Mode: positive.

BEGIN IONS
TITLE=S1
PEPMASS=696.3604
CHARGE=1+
70.0650 999 C4H8N+
72.0808 151 C4H10N+
86.0964 180 C5H12N+
120.0808 224 C8H10N+
136.0757 208
217.1330 203
245.1277 168
337.1177 195 C15H12FN9+•
619.2735 333 C35H33F2N8O+ loss of C3H11NO
651.2968 141 C36H37F2N8O2+ loss of C2H7N
END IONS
Level 4: C38H43F2N9O2 | [M+H]+. Eluted at 4.6 min.

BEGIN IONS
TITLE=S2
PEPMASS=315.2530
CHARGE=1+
55.0544 160 C4H7+
69.0699 403 C5H9+
81.0698 297 C6H9+
93.0698 259 C7H9+
97.0648 146 C6H9O+
97.1011 175 C7H13+
121.1011 574 C9H13+
139.1117 535 C9H15O+
203.1277 999 C10H19O4+
259.1900 398 C14H27O4+ loss of C4H8
END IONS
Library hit: Dibutyl sebacate; C18H34O4; [M+H]+; CCCCOC(=O)CCCCCCCCC(=O)OCCCC. Belongs to Lipids and lipid-like molecules / Fatty Acyls. Eluted at 4.6 min.

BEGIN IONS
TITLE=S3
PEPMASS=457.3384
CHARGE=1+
72.0807 340 C4H10N+
84.0807 82 C5H10N+
86.0964 999 C5H12N+
185.1650 105 C10H21N2O+
199.1805 150 C11H23N2O+
213.1590 118 C11H21N2O2+
227.1751 175 C12H23N2O2+
231.1700 149 C11H23N2O3+
245.1857 75 C12H25N2O3+
326.2437 48 C17H32N3O3+
END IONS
Ion C23H45N4O5+, likely [M+H]+ of C23H44N4O5; structure open. Eluted at 4.6 min.

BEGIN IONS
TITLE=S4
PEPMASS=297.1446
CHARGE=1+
67.0542 78 C5H7+
81.0697 50 C6H9+
84.0807 679 C5H10N+
85.0645 50 C5H9O+
86.0962 87 C5H12N+
126.0550 302 C6H8NO2+
126.0913 56 C7H12NO+
130.0861 154 C6H12NO2+
255.1334 61 C12H19N2O4+ loss of C2H2O
297.1445 999 precursor
END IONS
Ion C14H21N2O5+, likely [M+H]+ of C14H20N2O5; structure open. Class: Carboxylic acids and derivatives. Eluted at 4.7 min.
Candidates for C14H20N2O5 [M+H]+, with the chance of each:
CC(=O)NC(CCCCn1cc(O)c(=O)cc1C)C(=O)O (in silico) 0.10
CC(=O)NC(CCCCn1ccc(=O)c(O)c1C)C(=O)O (in silico) 0.07
other 0.83

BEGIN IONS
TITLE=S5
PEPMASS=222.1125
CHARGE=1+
58.0653 542 C3H8N+
59.0731 89
107.0490 117 C7H7O+
118.0411 135 C8H6O+•
119.0491 498 C8H7O+
135.0440 412 C8H7O2+ loss of C4H9NO
162.0548 161 C9H8NO2+ loss of C3H8O
163.0390 221 C9H7O3+ loss of C3H9N
178.1226 297 C11H16NO+ loss of CO2
222.1120 999 precursor
END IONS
Ion formula C12H16NO3+; adduct and structure open. Eluted at 4.7 min.

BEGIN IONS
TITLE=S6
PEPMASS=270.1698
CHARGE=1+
76.0392 999 C2H6NO2+
79.0542 298 C6H7+
93.0698 680 C7H9+
107.0854 405 C8H11+
135.1167 633 C10H15+
149.1327 399 C11H17+
153.1274 304 C10H17O+
177.1273 420 C12H17O+ loss of C2H7NO3
252.1588 370 C14H22NO3+ loss of H2O
270.1696 410 precursor
END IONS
Ion C14H24NO4+, likely [M+H]+ of C14H23NO4; structure open. Class: Carboxylic acids and derivatives. Eluted at 4.7 min.
Candidates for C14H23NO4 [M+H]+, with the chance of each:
CCCCCC1C(=O)CCC1CC(=O)NCC(=O)O (in silico) 0.12
other 0.88

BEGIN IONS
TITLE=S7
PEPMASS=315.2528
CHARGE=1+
69.0699 338 C5H9+
79.0541 146 C6H7+
81.0698 254 C6H9+
93.0698 260 C7H9+
95.0854 169 C7H11+
97.1011 179 C7H13+
121.1012 490 C9H13+
139.1117 568 C9H15O+
203.1277 999 C10H19O4+
259.1901 366 C14H27O4+ loss of C4H8
END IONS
Putatively Dibutyl sebacate (C18H34O4, [M+H]+): C(CCCCCCCC(=O)OCCCC)C(=O)OCCCC. Belongs to Lipids and lipid-like molecules / Fatty Acyls. Eluted at 4.7 min.

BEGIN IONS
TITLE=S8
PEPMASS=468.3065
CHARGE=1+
55.0544 51 C4H7+
83.0602 95 C4H7N2+
91.0657 29
93.0446 50 C5H5N2+
95.0602 73 C5H7N2+
107.0856 28
110.0712 999 C5H8N3+
156.0768 426 C6H10N3O2+
422.3010 44 C23H40N3O4+ loss of CH2O2
468.3066 767 precursor
END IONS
Ion C24H42N3O6+, likely [M+H]+ of C24H41N3O6; structure open. Class: Carboxylic acids and derivatives. Eluted at 4.7 min.

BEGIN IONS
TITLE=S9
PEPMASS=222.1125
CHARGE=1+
58.0654 495 C3H8N+
59.0731 48
91.0596 43
107.0491 85 C7H7O+
118.0410 201 C8H6O+•
119.0490 488 C8H7O+
135.0439 393 C8H7O2+ loss of C4H9NO
163.0389 178 C9H7O3+ loss of C3H9N
178.1224 282 C11H16NO+ loss of CO2
222.1120 999 precursor
END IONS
Ion formula C12H16NO3+; adduct and structure open. Eluted at 4.7 min.

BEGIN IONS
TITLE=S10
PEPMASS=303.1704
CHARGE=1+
79.0542 29
81.0699 41 C6H9+
96.0807 62 C6H10N+
110.0963 28
120.0806 102 C8H10N+
121.0885 47
124.0757 286 C7H10NO+
138.0916 98 C8H12NO+
180.1019 999 C10H14NO2+
303.1701 57 precursor
END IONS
Ion formula C17H23N2O3+; adduct and structure open. Eluted at 4.7 min.

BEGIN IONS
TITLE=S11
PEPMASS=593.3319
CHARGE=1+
55.0545 107 C4H7+
81.0699 103 C6H9+
86.0964 91 C5H12N+
124.0751 69 C7H10NO+
166.0863 227 C9H12NO2+
180.1019 64 C10H14NO2+
285.1590 88 C17H21N2O2+
345.1805 500 C19H25N2O4+
468.2486 188 C26H34N3O5+
593.3325 999 precursor
END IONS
Ion C33H45N4O6+, likely [M+H]+ of C33H44N4O6; structure open. Class: Tetrapyrroles and derivatives. Eluted at 4.7 min.
Candidates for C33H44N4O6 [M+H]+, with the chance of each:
Urobilinogen, CCC1=C(C)C(Cc2[nH]c(Cc3[nH]c(CC4NC(=O)C(C)=C4CC)c(C)c3CCC(=O)O)c(CCC(=O)O)c2C)NC1=O 0.52
CCC1=C(C)C(Cc2[nH]c(Cc3[nH]c(CC4NC(=O)C(CC)=C4C)c(C)c3CCC(=O)O)c(CCC(=O)O)c2C)NC1=O 0.04
other 0.44

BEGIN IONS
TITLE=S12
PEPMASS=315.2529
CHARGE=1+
69.0699 360 C5H9+
81.0698 264 C6H9+
93.0699 291 C7H9+
95.0855 158 C7H11+
97.0648 140 C6H9O+
97.1011 159 C7H13+
121.1012 603 C9H13+
139.1118 615 C9H15O+
203.1277 999 C10H19O4+
259.1904 420 C14H27O4+ loss of C4H8
END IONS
[M+H]+ of Dibutyl sebacate (C18H34O4); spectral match. C(CC)COC(=O)CCCCCCCCC(=O)OCCCC. (Fatty Acyls). Eluted at 4.8 min.

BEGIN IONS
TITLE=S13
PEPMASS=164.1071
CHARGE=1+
58.0289 31 C2H4NO+
105.0699 72 C8H9+ loss of C2H5NO
120.0808 44 C8H10N+ loss of C2H4O
121.0887 132 C8H11N+•
123.0802 64 C8H11O+ loss of C2H3N
132.0807 176 C9H10N+ loss of CH4O
136.0759 44 C8H10NO+ loss of C2H4
146.0964 215 C10H12N+ loss of H2O
147.1045 53 C10H13N+•
164.1070 999 precursor
END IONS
Ion C10H14NO+, likely [M+H]+ of C10H13NO; structure open. Class: Benzene and substituted derivatives. Eluted at 4.8 min.

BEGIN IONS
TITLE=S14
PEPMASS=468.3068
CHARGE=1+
67.0543 92 C5H7+
81.0698 71 C6H9+
83.0602 70 C4H7N2+
93.0446 67 C5H5N2+
95.0604 89 C5H7N2+
109.1011 50 C8H13+
110.0713 992 C5H8N3+
156.0768 524 C6H10N3O2+
422.3006 55 C23H40N3O4+ loss of CH2O2
468.3067 999 precursor
END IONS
Ion C24H42N3O6+, likely [M+H]+ of C24H41N3O6; structure open. Class: Carboxylic acids and derivatives. Eluted at 4.8 min.

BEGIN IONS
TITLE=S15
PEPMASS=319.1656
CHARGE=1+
106.0649 154 C7H8N+
124.0757 72 C7H10NO+
134.0602 149 C8H8NO+
148.0757 998 C9H10NO+
166.0862 999 C9H12NO2+
194.0813 501 C10H12NO3+
273.1605 248 C16H21N2O2+ loss of CH2O2
291.1711 75 C16H23N2O3+ loss of CO
301.1539 98 C17H21N2O3+ loss of H2O
319.1637 113 precursor
END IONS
Ion C17H23N2O4+, likely [M+H]+ of C17H22N2O4; structure open. Eluted at 4.8 min.

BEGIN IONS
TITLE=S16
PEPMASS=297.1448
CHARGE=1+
67.0543 64 C5H7+
81.0699 51 C6H9+
84.0807 536 C5H10N+
85.0647 64 C5H9O+
86.0963 70 C5H12N+
126.0550 292 C6H8NO2+
126.0911 53 C7H12NO+
130.0863 138 C6H12NO2+
255.1334 62 C12H19N2O4+ loss of C2H2O
297.1445 999 precursor
END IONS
Ion C14H21N2O5+, likely [M+H]+ of C14H20N2O5; structure open. Class: Carboxylic acids and derivatives. Eluted at 4.8 min.
Candidates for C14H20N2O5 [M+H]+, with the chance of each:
CC(=O)NC(CCCCn1cc(O)c(=O)cc1C)C(=O)O (in silico) 0.10
CC(=O)NC(CCCCn1ccc(=O)c(O)c1C)C(=O)O (in silico) 0.07
other 0.83

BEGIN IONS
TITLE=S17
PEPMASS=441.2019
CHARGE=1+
72.0807 21
89.0385 64
117.0334 206 C8H5O+
145.0284 591 C9H5O2+
149.0597 77 C9H9O2+
177.0546 999 C10H9O3+
248.1278 28 C14H18NO3+
265.1544 321 C14H21N2O3+
291.1338 27 C15H19N2O4+
441.2017 41 precursor
END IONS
Formula C24H28N2O6, ion [M+H]+. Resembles Diferuloyl putrescine (COc1cc(C=CC(=O)NCCCCNC(=O)C=Cc2ccc(O)c(OC)c2)ccc1O) but not peak for peak; possibly an isomer. Compound class: Benzenoids > Phenols. Eluted at 4.8 min.

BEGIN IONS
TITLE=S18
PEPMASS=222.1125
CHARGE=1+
58.0653 538 C3H8N+
59.0732 64
91.0635 97
107.0490 85 C7H7O+
118.0414 185 C8H6O+•
119.0491 528 C8H7O+
135.0440 376 C8H7O2+ loss of C4H9NO
163.0390 234 C9H7O3+ loss of C3H9N
178.1227 328 C11H16NO+ loss of CO2
222.1122 999 precursor
END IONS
Ion formula C12H16NO3+; adduct and structure open. Eluted at 4.8 min.

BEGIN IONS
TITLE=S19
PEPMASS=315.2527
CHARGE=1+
55.0544 160 C4H7+
69.0699 382 C5H9+
81.0698 268 C6H9+
93.0699 294 C7H9+
95.0856 167 C7H11+
97.1012 207 C7H13+
121.1011 565 C9H13+
139.1117 572 C9H15O+
203.1277 999 C10H19O4+
259.1901 432 C14H27O4+ loss of C4H8
END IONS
Putatively Dibutyl sebacate (C18H34O4, [M+H]+): CCCCOC(=O)CCCCCCCCC(=O)OCCCC. (Lipids and lipid-like molecules > Fatty Acyls). Eluted at 4.8 min.

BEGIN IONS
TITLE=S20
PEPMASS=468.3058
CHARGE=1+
55.0544 94 C4H7+
67.0543 101 C5H7+
79.0541 79 C6H7+
81.0698 89 C6H9+
83.0603 64 C4H7N2+
93.0696 68 C7H9+
95.0603 64 C5H7N2+
110.0712 999 C5H8N3+
156.0767 519 C6H10N3O2+
468.3068 985 precursor
END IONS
Ion C24H42N3O6+, likely [M+H]+ of C24H41N3O6; structure open. Class: Carboxylic acids and derivatives. Eluted at 4.8 min.

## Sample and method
Species: Mus musculus
Acquired on: Q Exactive
Preparation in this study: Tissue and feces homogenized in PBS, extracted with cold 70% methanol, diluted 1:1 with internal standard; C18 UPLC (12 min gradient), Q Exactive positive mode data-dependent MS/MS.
Genotype: heterozygous Baat knockout
Material: feces
Extract: 70% methanol
Title: BAAT knockout mouse metabolome
Accession: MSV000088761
